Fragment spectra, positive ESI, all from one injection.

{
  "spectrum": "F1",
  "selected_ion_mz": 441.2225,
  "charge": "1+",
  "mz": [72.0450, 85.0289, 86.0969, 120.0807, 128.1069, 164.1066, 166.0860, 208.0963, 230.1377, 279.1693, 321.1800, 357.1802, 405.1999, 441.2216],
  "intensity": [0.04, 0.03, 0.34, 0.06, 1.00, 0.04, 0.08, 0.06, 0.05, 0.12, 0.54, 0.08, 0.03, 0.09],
  "ann": ["C3H6NO+", "", "C5H12N+", "C8H10N+", "C7H14NO+", "", "C9H12NO2+", "C11H14NO3+", "C11H20NO4+", "C15H23N2O3+", "C17H25N2O4+", "C20H25N2O4+", "", "C21H33N2O8+ precursor"]
}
C21H33N2O8+; most likely C21H32N2O8 as [M+H]+. No structure assigned. (p = 0.90). RT = 119 s.
Possible structures for C21H32N2O8 [M+H]+ (probability): CC(C)CC(NC1OC(CO)C(O)C(O)C1O)C(=O)NC(Cc1ccccc1)C(=O)O (in silico), p=11%; something else, p=89%

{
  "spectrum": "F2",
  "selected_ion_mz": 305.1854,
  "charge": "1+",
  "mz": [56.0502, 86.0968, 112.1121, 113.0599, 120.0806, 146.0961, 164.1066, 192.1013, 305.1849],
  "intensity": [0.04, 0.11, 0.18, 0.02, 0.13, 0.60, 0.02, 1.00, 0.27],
  "ann": ["", "C5H12N+", "C7H14N+", "", "C8H10N+", "C10H12N+", "", "C11H14NO2+", "C17H25N2O3+ precursor"]
}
C17H25N2O3+; most likely C17H24N2O3 as [M+H]+. No structure assigned. (p = 0.77). RT = 120 s

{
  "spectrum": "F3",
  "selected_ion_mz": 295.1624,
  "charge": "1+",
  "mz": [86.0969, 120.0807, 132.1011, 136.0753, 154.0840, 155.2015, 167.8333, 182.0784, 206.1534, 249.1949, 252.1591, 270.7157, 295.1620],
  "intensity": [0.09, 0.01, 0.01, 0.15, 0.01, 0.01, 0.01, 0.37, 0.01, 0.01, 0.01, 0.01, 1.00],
  "ann": ["C5H12N+", "", "", "C8H10NO+", "", "", "", "C7H13NNaO3+", "", "", "", "", "C13H24N2NaO4+ precursor"]
}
C13H24N2NaO4+; most likely C13H24N2O4 as [M+Na]+. No structure assigned. This ion alone may not settle the call. (p = 0.93). RT = 120 s

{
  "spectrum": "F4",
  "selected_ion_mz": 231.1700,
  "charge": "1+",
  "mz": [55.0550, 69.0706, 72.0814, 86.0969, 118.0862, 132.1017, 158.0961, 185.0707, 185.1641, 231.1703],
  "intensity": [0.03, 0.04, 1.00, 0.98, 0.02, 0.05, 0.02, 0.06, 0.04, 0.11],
  "ann": ["C4H7+", "", "C4H10N+", "C5H12N+", "", "C6H14NO2+", "", "", "C10H21N2O+", "C11H23N2O3+ precursor"]
}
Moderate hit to ValylIsoleucine, CCC(C)C(NC(=O)C(N)C(C)C)C(=O)O; C11H22N2O3 as [M+H]+. The formula is firmer than the structure. Ambiguous: Leucylvaline (CC(C)CC(N)C(=O)NC(C(=O)O)C(C)C) fits too. RT = 121 s

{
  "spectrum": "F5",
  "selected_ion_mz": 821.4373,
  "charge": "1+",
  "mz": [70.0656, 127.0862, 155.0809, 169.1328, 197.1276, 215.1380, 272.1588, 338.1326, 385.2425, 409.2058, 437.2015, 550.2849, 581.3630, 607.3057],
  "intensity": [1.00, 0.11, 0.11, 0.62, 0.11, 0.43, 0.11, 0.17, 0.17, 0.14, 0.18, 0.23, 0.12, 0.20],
  "ann": ["C4H8N+", "C6H11N2O+", "C7H11N2O2+", "C9H17N2O+", "C10H17N2O2+", "", "C10H20N6O3+•", "", "C17H37O9+", "C18H33O10+", "", "", "", ""]
}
C38H61N8O12+; most likely C38H60N8O12 as [M+H]+. No structure assigned. Class: Polypeptides. (p = 0.96). RT = 122 s.
Possible structures for C38H60N8O12 [M+H]+ (probability): CC(C)CC(NC(=O)C(NC(=O)C1CCCN1C(=O)C(CCC(=O)O)NC(=O)C1CCC(=O)N1)C(C)C)C(=O)NCC(=O)N1CCCC1C(=O)NC(C(=O)O)C(C)C (in silico), p=19%; something else, p=81%

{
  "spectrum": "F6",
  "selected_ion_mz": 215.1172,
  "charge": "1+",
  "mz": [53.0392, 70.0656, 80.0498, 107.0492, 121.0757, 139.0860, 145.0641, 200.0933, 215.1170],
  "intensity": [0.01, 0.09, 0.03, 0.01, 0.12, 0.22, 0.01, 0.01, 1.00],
  "ann": ["", "C4H8N+", "C5H6N+", "", "C7H9N2+", "C7H11N2O+", "", "", "C13H15N2O+ precursor"]
}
C13H15N2O+; most likely C13H14N2O as [M+H]+. No structure assigned. (p = 0.97). RT = 122 s.
Possible structures for C13H14N2O [M+H]+ (probability): 4-[(5,6-dimethylpyrazin-2-yl)methyl]phenol, Cc1ncc(Cc2ccc(O)cc2)nc1C, p=16%; Cc1cnc(C)c(Cc2ccc(O)cc2)n1 (in silico), p=4%; something else, p=80%

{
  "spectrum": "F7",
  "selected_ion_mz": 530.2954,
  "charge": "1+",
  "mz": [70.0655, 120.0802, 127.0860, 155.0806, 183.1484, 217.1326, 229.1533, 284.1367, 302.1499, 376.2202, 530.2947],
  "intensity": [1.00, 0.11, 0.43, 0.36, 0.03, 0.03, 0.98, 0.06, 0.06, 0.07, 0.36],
  "ann": ["C4H8N+", "C8H10N+", "C6H11N2O+", "C7H11N2O2+", "", "", "", "", "C16H20N3O3+", "C15H30N5O6+", "C27H40N5O6+ precursor"]
}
C27H40N5O6+; most likely C27H39N5O6 as [M+H]+. No structure assigned. (p = 0.99). RT = 122 s.
Possible structures for C27H39N5O6 [M+H]+ (probability): CCC(C)C(NC(=O)C1CCCN1C(=O)C(Cc1ccccc1)NC(=O)C1CCCN1C(=O)CN)C(=O)O, p=49%; CC(C)CC(NC(=O)C1CCCN1C(=O)C(Cc1ccccc1)NC(=O)C1CCCN1C(=O)CN)C(=O)O, p=21%; something else, p=30%

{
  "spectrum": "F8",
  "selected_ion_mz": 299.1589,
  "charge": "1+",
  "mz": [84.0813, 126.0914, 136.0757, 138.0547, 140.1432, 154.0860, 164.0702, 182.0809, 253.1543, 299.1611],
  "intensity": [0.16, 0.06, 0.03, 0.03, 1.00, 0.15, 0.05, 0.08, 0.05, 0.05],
  "ann": ["C5H10N+", "C7H12NO+", "", "", "C9H18N+", "C8H12NO2+", "C9H10NO2+", "C9H12NO3+", "C13H21N2O3+", "C14H23N2O5+ precursor"]
}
Level 4: C14H22N2O5 | [M+H]+. RT = 123 s

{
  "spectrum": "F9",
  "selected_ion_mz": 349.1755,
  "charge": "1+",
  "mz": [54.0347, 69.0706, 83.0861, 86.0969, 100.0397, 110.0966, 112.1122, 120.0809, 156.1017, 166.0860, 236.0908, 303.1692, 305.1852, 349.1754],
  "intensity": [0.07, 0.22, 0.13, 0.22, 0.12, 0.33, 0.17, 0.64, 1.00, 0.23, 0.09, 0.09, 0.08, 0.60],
  "ann": ["C3H4N+", "C5H9+", "C6H11+", "C5H12N+", "C4H6NO2+", "C7H12N+", "C7H14N+", "C8H10N+", "C8H14NO2+", "C9H12NO2+", "C12H14NO4+", "C17H23N2O3+", "C17H25N2O3+", "C18H25N2O5+ precursor"]
}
C18H25N2O5+; most likely C18H24N2O5 as [M+H]+. No structure assigned. (p = 0.95). RT = 124 s

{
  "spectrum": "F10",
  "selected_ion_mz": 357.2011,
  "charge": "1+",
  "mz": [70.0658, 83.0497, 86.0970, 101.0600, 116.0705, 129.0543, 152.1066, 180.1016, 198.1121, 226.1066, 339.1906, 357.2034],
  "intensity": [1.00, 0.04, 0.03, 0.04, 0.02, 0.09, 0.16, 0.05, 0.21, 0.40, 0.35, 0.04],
  "ann": ["C4H8N+", "C5H7O+", "", "C5H9O2+", "", "C6H9O3+", "C9H14NO+", "C10H14NO2+", "C10H16NO3+", "C11H16NO4+", "C17H27N2O5+", "C17H29N2O6+ precursor"]
}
C17H29N2O6+; most likely C17H28N2O6 as [M+H]+. No structure assigned. Class: Carboxylic acids and derivatives. (p = 0.99). RT = 124 s

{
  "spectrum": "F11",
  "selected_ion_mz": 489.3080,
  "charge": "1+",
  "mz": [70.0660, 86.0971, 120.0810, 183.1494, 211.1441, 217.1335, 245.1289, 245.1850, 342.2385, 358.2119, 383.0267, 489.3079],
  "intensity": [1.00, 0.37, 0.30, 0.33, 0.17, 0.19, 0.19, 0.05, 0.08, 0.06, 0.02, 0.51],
  "ann": ["C4H8N+", "C5H12N+", "C8H10N+", "C10H19N2O+", "C11H19N2O2+", "C13H17N2O+", "C14H17N2O2+", "C12H25N2O3+", "C17H32N3O4+", "C20H28N3O3+", "", "C26H41N4O5+ precursor"]
}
C26H41N4O5+; most likely C26H40N4O5 as [M+H]+. No structure assigned. (p = 0.99). RT = 132 s.
Possible structures for C26H40N4O5 [M+H]+ (probability): CCC(C)C(NC(=O)C(NC(=O)C1CCCN1C(=O)C(N)Cc1ccccc1)C(C)CC)C(=O)O (in silico), p=8%; CCC(C)C(NC(=O)C1CCCN1C(=O)C(N)Cc1ccccc1)C(=O)NC(CC(C)C)C(=O)O (in silico), p=4%; CCC(C)C(NC(=O)C(CC(C)C)NC(=O)C1CCCN1C(=O)C(N)Cc1ccccc1)C(=O)O (in silico), p=3%; something else, p=85%

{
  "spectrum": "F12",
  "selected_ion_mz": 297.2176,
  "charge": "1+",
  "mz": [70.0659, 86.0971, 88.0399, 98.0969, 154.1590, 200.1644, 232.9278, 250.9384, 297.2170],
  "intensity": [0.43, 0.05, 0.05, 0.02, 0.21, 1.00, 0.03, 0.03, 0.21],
  "ann": ["C4H8N+", "C5H12N+", "C3H6NO2+", "", "C10H20N+", "C11H22NO2+", "", "", "C16H29N2O3+ precursor"]
}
Ion formula C16H29N2O3+; adduct and structure open. Class: Carboxylic acids and derivatives. (p = 0.97). RT = 135 s

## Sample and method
MS platform: Q Exactive Focus
Preparation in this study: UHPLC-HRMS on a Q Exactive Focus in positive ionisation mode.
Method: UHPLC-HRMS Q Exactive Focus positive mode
Run type: medium control
Study: PA M1 PA14 dataset workshop material
Accession: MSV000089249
